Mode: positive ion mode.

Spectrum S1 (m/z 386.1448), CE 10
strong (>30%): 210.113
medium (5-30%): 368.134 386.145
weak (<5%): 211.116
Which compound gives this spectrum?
Composition C17H24NO9+; not identified further.

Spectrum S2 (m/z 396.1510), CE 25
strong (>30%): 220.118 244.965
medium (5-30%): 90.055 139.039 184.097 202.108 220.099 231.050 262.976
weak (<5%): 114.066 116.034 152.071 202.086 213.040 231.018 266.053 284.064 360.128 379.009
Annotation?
Likely formula C15H25NO11 ([M+H]+, ion C15H26NO11+).

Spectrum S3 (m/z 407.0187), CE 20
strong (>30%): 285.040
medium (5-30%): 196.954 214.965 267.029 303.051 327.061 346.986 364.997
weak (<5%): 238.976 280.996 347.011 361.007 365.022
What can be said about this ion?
Level 4: C16H11N2O9S+.

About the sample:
Species named by the depositors: Homo sapiens
Study: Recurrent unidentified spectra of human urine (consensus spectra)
